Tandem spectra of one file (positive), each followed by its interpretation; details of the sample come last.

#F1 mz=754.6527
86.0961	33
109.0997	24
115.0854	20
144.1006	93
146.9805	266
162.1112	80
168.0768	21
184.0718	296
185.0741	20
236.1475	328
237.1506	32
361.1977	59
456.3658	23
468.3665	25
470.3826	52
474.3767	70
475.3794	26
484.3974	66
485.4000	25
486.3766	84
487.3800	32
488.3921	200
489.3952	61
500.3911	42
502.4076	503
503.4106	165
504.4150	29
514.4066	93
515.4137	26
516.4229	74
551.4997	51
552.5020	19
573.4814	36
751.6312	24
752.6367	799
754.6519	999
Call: DGTS or DGTA betaine lipid; DGTS 35:0; C45H87NO7; [M+H]+. Retention 17.0 min.
Peak assignments: 144.1006 C7H14NO2+; 162.1112 C7H16NO3+; 236.1475 C10H22NO5+; 470.3826 C27H52NO5+; 474.3767 C26H52NO6+; 484.3974 C28H54NO5+; 486.3766 C27H52NO6+; 488.3921 C27H54NO6+; 500.3911 C28H54NO6+; 502.4076 C28H56NO6+; 514.4066 C29H56NO6+; 516.4229 C29H58NO6+; 551.4997 C35H67O4+; 754.6519 precursor

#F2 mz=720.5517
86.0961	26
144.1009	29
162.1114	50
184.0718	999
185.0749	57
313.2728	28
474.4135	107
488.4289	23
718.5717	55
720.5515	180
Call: Fragments are those of a phosphatidylcholine. Mass fits PC 31:0, C39H78NO8P, as [M+H]+. Retention 17.0 min.
Peak assignments: 162.1114 C7H16NO3+; 184.0718 C5H15NO4P+; 474.4135 C27H56NO5+; 720.5515 precursor

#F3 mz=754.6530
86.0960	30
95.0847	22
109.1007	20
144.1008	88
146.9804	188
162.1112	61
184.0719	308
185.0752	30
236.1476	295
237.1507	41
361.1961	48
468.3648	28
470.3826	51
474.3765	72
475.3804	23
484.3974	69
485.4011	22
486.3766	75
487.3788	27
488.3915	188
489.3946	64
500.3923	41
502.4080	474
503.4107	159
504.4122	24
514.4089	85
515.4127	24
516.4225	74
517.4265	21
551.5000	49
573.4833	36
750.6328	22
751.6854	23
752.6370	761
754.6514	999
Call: Lipid: DGTS 35:0 (C45H87NO7, [M+H]+). Retention 17.0 min.
Peak assignments: 144.1008 C7H14NO2+; 162.1112 C7H16NO3+; 236.1476 C10H22NO5+; 470.3826 C27H52NO5+; 474.3765 C26H52NO6+; 484.3974 C28H54NO5+; 486.3766 C27H52NO6+; 488.3915 C27H54NO6+; 500.3923 C28H54NO6+; 502.4080 C28H56NO6+; 514.4089 C29H56NO6+; 516.4225 C29H58NO6+; 551.5000 C35H67O4+; 754.6514 precursor

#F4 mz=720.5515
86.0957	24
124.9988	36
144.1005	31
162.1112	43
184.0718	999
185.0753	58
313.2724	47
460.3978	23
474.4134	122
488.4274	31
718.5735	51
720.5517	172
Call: phosphatidylcholine; PC 31:0; C39H78NO8P; [M+H]+. Retention 17.0 min.
Peak assignments: 162.1112 C7H16NO3+; 184.0718 C5H15NO4P+; 313.2724 C19H37O3+; 474.4134 C27H56NO5+; 720.5517 precursor

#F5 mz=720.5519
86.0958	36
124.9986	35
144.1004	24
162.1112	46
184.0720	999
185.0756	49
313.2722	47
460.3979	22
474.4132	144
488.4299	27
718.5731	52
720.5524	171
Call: PC 31:0, C39H78NO8P, [M+H]+; phosphatidylcholine by its class-specific fragments. Retention 17.1 min.
Peak assignments: 162.1112 C7H16NO3+; 184.0720 C5H15NO4P+; 313.2722 C19H37O3+; 474.4132 C27H56NO5+; 720.5524 precursor

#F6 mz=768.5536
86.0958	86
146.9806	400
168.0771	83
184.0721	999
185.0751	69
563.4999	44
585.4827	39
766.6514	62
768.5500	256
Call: Best ion formula, uncertain: C43H79NO8P+. Retention 17.1 min.
Peak assignments: 86.0958 C5H12N+; 168.0771 C5H15NO3P+; 184.0721 C5H15NO4P+; 563.4999 C36H67O4+; 768.5500 precursor

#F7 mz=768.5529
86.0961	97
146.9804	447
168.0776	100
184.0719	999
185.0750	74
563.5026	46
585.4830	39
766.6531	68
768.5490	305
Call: Best ion formula, uncertain: C43H79NO8P+. Retention 17.2 min.
Peak assignments: 86.0961 C5H12N+; 168.0776 C5H15NO3P+; 184.0719 C5H15NO4P+; 563.5026 C36H67O4+; 768.5490 precursor

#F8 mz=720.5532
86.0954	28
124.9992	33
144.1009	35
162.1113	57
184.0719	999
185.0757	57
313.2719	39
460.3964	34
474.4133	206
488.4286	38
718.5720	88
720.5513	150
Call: PC 31:0, C39H78NO8P, [M+H]+; phosphatidylcholine by its class-specific fragments. Retention 17.2 min.
Peak assignments: 162.1113 C7H16NO3+; 184.0719 C5H15NO4P+; 474.4133 C27H56NO5+; 720.5513 precursor

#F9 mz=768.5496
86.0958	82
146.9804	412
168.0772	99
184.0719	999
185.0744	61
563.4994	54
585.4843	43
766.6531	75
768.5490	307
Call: Best ion formula, uncertain: C43H79NO8P+. Retention 17.2 min.
Peak assignments: 86.0958 C5H12N+; 168.0772 C5H15NO3P+; 184.0719 C5H15NO4P+; 563.4994 C36H67O4+; 585.4843 C38H65O4+; 768.5490 precursor

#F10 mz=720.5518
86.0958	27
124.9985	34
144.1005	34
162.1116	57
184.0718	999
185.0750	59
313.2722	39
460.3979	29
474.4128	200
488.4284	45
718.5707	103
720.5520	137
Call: Lipid: PC 31:0 (C39H78NO8P, [M+H]+). Retention 17.2 min.
Peak assignments: 162.1116 C7H16NO3+; 184.0718 C5H15NO4P+; 474.4128 C27H56NO5+; 488.4284 C28H58NO5+; 720.5520 precursor

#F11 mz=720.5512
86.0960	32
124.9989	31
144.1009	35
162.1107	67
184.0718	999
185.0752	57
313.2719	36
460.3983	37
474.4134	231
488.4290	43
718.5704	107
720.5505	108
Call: phosphatidylcholine; PC 31:0; C39H78NO8P; [M+H]+. Retention 17.3 min.
Peak assignments: 162.1107 C7H16NO3+; 184.0718 C5H15NO4P+; 474.4134 C27H56NO5+; 488.4290 C28H58NO5+; 720.5505 precursor

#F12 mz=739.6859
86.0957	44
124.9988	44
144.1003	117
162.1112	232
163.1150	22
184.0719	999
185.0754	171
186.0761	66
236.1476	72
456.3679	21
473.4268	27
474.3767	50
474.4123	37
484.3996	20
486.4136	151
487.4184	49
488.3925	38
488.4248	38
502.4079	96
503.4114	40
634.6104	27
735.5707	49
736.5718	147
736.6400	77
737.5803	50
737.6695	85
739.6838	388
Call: No confident match or formula. Retention 17.3 min.

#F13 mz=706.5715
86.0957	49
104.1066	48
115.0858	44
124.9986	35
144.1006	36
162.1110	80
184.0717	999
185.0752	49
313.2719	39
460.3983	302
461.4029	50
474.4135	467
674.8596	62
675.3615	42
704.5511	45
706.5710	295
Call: ether phosphatidylcholine; PC O-31:0; C39H80NO7P; [M+H]+. Retention 17.3 min.
Peak assignments: 86.0957 C5H12N+; 104.1066 C5H14NO+; 162.1110 C7H16NO3+; 184.0717 C5H15NO4P+; 706.5710 precursor

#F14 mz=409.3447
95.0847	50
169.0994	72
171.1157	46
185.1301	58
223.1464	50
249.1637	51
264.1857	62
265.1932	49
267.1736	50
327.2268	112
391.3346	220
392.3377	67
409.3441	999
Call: Ion formula C29H45O+; adduct and structure open. Estimated probability 0.93. Retention 17.4 min.
Peak assignments: 95.0847 C7H11+; 169.0994 C13H13+; 171.1157 C13H15+; 185.1301 C14H17+; 223.1464 C17H19+; 265.1932 C20H25+; 267.1736 C19H23O+; 391.3346 C29H43+ (loss of H2O); 409.3441 precursor

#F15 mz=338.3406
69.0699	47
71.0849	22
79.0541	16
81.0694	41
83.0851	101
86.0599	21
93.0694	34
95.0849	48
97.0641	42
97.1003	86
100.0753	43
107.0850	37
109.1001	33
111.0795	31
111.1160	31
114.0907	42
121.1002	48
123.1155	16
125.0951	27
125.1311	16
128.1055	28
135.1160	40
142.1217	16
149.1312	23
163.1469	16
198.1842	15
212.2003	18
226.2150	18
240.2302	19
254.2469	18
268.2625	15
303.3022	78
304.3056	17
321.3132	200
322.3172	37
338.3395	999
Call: Likely formula C22H43NO ([M+H]+, ion C22H44NO+). Estimated probability 0.98. Retention 17.4 min.
Peak assignments: 69.0699 C5H9+; 71.0849 C5H11+; 79.0541 C6H7+; 81.0694 C6H9+; 83.0851 C6H11+; 86.0599 C4H8NO+; 93.0694 C7H9+; 95.0849 C7H11+; 97.0641 C6H9O+; 97.1003 C7H13+; 100.0753 C5H10NO+; 107.0850 C8H11+; 109.1001 C8H13+; 111.0795 C7H11O+; 111.1160 C8H15+; 114.0907 C6H12NO+; 121.1002 C9H13+; 123.1155 C9H15+; 125.0951 C8H13O+; 125.1311 C9H17+; 128.1055 C7H14NO+; 135.1160 C10H15+; 142.1217 C8H16NO+; 149.1312 C11H17+; 163.1469 C12H19+; 198.1842 C12H24NO+; 212.2003 C13H26NO+; 226.2150 C14H28NO+; 240.2302 C15H30NO+ (loss of C7H14); 254.2469 C16H32NO+ (loss of C6H12); 268.2625 C17H34NO+ (loss of C5H10); 303.3022 C22H39+ (loss of H2O + NH3); 321.3132 C22H41O+ (loss of NH3); 338.3395 precursor

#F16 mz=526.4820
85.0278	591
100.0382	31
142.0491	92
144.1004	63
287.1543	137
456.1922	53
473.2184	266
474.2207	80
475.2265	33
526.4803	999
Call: Ion formula C32H64NO4+; adduct and structure open. Estimated probability 0.97. Retention 17.4 min.
Peak assignments: 85.0278 C4H5O2+; 100.0382 C4H6NO2+; 142.0491 C6H8NO3+; 144.1004 C7H14NO2+; 526.4803 precursor

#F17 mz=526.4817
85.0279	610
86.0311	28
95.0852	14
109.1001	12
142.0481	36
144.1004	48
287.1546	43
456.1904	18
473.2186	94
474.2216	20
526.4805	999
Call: CAR 25:0, C32H63NO4, [M+H]+; acylcarnitine by its class-specific fragments. Retention 17.4 min.
Peak assignments: 85.0279 C4H5O2+; 142.0481 C6H8NO3+; 144.1004 C7H14NO2+; 526.4805 precursor

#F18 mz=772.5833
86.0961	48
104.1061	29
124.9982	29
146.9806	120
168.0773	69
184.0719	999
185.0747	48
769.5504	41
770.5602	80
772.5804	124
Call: Likely formula C43H82NO8P ([M+H]+, ion C43H83NO8P+). Estimated probability 0.97. Retention 17.4 min.
Peak assignments: 86.0961 C5H12N+; 168.0773 C5H15NO3P+; 184.0719 C5H15NO4P+; 772.5804 precursor

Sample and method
Organism or sample type: Corallistidae (sponge)
Sample: extract: dichloromethane-methanol (1:1); setting: Solomon Islands; method: C18 reversed phase, positive ESI, Bruker ImpactII Qq-TOF; material: frozen sponge tissue
Project: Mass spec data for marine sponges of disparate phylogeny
Tags: Marine sponge, Natural products
